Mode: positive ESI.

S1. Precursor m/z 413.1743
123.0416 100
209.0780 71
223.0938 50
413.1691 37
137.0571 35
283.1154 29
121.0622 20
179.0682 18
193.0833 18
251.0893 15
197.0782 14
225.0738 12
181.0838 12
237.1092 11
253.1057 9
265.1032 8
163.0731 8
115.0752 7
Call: No annotation. Elutes at 612 s.

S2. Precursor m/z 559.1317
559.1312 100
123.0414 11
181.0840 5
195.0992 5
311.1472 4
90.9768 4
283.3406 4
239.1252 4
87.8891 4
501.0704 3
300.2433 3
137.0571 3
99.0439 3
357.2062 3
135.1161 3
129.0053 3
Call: Not annotated. Elutes at 624 s.

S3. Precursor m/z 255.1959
209.1901 100 C14H25O+ loss of CH2O2
255.1957 52 C15H27O3+ precursor
97.0649 45 C6H9O+
237.1852 39 C15H25O2+ loss of H2O
95.0856 31 C7H11+
121.1012 30 C9H13+
83.0857 26 C6H11+
93.0700 23 C7H9+
111.0805 22 C7H11O+
107.0857 21 C8H11+
81.0701 20 C6H9+
109.1013 15 C8H13+
125.0599 14 C7H9O2+
177.1640 14 C13H21+ loss of C2H6O3
97.1012 14 C7H13+
135.1169 14 C10H15+
79.0545 12 C6H7+
139.0757 12 C8H11O2+
Call: Ion formula C15H27O3+; adduct and structure open. (p = 1.00). Elutes at 579 s.

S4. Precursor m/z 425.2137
237.1099 100 C11H18NaO4+
425.2146 87 C20H34NaO8+ precursor
123.0416 79 C5H8NaO2+
179.0678 37 C8H12NaO3+
295.1508 34 C14H24NaO5+
137.0572 33 C6H10NaO2+
181.0833 29 C8H14NaO3+
193.0842 24 C9H14NaO3+
195.0992 22 C9H16NaO3+
177.0880 18 C9H14NaO2+
351.1774 12 C17H28NaO6+ loss of C3H6O2
197.0784 12 C8H14NaO4+
223.0947 11 C10H16NaO4+
253.1410 10 C12H22NaO4+
293.1352 10 C14H22NaO5+
253.1036 10
235.1308 9 C12H20NaO3+
121.0625 9 C6H10NaO+
Call: C20H34NaO8+; most likely C20H34O8 as [M+Na]+. No structure assigned. (p = 0.93). Elutes at 616 s.

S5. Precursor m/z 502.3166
133.1012 100 C10H13+
149.0961 28 C10H13O+
171.1020 17 C9H15O3+
189.1124 13 C9H17O4+
111.0803 10
153.0912 9 C9H13O2+
91.0542 9 C7H7+
85.0651 9 C5H9O+
109.0647 7 C7H9O+
127.0753 6
95.0855 5
123.0802 5
79.0544 4 C6H7+
97.0650 4
147.0800 4 C10H11O+
81.0701 4
125.0968 3
107.0858 3
Call: [M+NH4]+ of C29H40O6; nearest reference CCCc1ccc(C2OC(C(O)CO)C3OC(c4ccc(CCC)cc4)OC(CCC)C3O2)cc1, or a close isomer. Elutes at 600 s.

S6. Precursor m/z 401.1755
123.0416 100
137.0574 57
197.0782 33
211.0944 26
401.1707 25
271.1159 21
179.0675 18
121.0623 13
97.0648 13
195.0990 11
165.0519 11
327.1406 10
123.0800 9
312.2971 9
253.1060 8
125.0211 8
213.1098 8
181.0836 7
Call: Unassigned. Elutes at 598 s.

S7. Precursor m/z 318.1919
97.0648 100 C6H9O+
101.0599 75 C5H9O2+
277.1775 69
99.0441 69 C5H7O2+
113.0599 48 C6H9O2+
169.0856 44 C9H13O3+
123.0805 43 C8H11O+
95.0856 40 C7H11+
109.0648 34 C7H9O+
115.0754 33 C6H11O2+
137.0962 30 C9H13O+
157.0861 25 C8H13O3+
155.1071 24 C9H15O2+
109.1014 22 C8H13+
225.1124 21 C12H17O4+ loss of C3H11NO2
277.1051 19
165.0913 19 C10H13O2+
111.0806 18 C7H11O+
Call: C15H28NO6+; most likely C15H24O6 as [M+NH4]+. No structure assigned. (p = 0.92). Elutes at 579 s.

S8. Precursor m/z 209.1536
81.0701 100 C6H9+
95.0856 95 C7H11+
209.1537 68 C13H21O2+ precursor
173.1326 55 C13H17+ loss of 2 H2O
107.0856 40 C8H11+
131.0856 35 C10H11+ loss of C3H10O2
93.0699 34 C7H9+
149.1325 25 C11H17+ loss of C2H4O2
79.0544 25 C6H7+
114.0914 25
149.0961 24 C10H13O+ loss of C3H8O
97.0648 23 C6H9O+
191.1429 21 C13H19O+ loss of H2O
109.1013 18 C8H13+
121.1012 18 C9H13+ loss of C4H8O2
163.1483 17 C12H19+ loss of CH2O2
147.1167 16 C11H15+ loss of C2H6O2
83.0857 15 C6H11+
Call: Ion formula C13H21O2+; adduct and structure open. (p = 1.00). Elutes at 625 s.

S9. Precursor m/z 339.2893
109.1012 100 C8H13+
209.0785 91
321.2788 77 C21H37O2+ loss of H2O
137.0573 52
95.0855 49 C7H11+
123.1168 48 C9H15+
151.1482 47 C11H19+
137.0959 40 C9H13O+
123.0416 39
121.1013 24 C9H13+
303.2680 24 C21H35O+ loss of 2 H2O
265.1041 23
149.1327 23 C11H17+
83.0856 20 C6H11+
163.1483 18 C12H19+
107.0855 18 C8H11+
97.1012 16 C7H13+
139.1118 16 C9H15O+
Call: Ion formula C21H39O3+; adduct and structure open. (p = 0.99). Elutes at 590 s.

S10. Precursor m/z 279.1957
279.1953 100 C17H27O3+ precursor
153.0547 31 C8H9O3+
221.1148 24
125.0232 22 C6H5O3+
141.0544 17 C7H9O3+
83.0856 14 C6H11+
223.1327 12 C13H19O3+ loss of C4H8
125.0597 9 C7H9O2+
209.1170 9 C12H17O3+ loss of C5H10
149.0236 8
97.1011 8 C7H13+
237.1486 7 C14H21O3+ loss of C3H6
195.1016 7 C11H15O3+ loss of C6H12
95.0856 7 C7H11+
93.0699 6 C7H9+
107.0853 6 C8H11+
121.1012 6 C9H13+
145.1011 6 C11H13+
Call: Ion formula C17H27O3+; adduct and structure open. (p = 1.00). Elutes at 592 s.
Structure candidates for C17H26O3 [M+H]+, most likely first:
  4-methoxy-6-undec-10-enylpyran-2-one, C=CCCCCCCCCCc1cc(OC)cc(=O)o1, p=0.10
  none of these, p=0.90

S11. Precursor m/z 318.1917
97.0649 100 C6H9O+
101.0597 98 C5H9O2+
99.0441 71 C5H7O2+
169.0860 52 C9H13O3+
95.0855 49 C7H11+
113.0597 44 C6H9O2+
123.0802 43 C8H11O+
137.0961 42 C9H13O+
109.0649 42 C7H9O+
115.0751 38 C6H11O2+
155.1066 37 C9H15O2+
109.1012 36 C8H13+
183.1016 24 C10H15O3+
111.0806 23 C7H11O+
277.1045 21
165.0911 18 C10H13O2+
179.1068 18
99.0806 17 C6H11O+
Call: C15H28NO6+; most likely C15H24O6 as [M+NH4]+. No structure assigned. (p = 0.93). Elutes at 622 s.

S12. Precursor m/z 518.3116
147.0805 100 C10H11O+
171.1016 39 C9H15O3+
189.1121 29 C9H17O4+
153.0910 27 C9H13O2+
111.0805 24 C7H11O+
85.0649 16 C5H9O+
335.1854 15 C19H27O5+
109.0648 8 C7H9O+
165.0910 8 C10H13O2+
81.0700 8 C6H9+
353.1964 7 C19H29O6+
93.0701 7 C7H9+
107.0856 7 C8H11+
133.1012 6 C10H13+
123.0805 6 C8H11O+
127.0754 5 C7H11O2+
125.0960 5 C8H13O+
149.0964 5 C10H13O+
Call: C29H44NO7+; most likely C29H40O7 as [M+NH4]+. No structure assigned. (p = 0.95). Elutes at 583 s.

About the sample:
Organism: Escherichia coli
Mass spectrometer: Q Exactive
Preparation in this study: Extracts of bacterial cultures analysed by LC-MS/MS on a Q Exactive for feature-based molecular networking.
Strain: Nissle
Title: LC-MS viewer Example Data E. coli Nissel
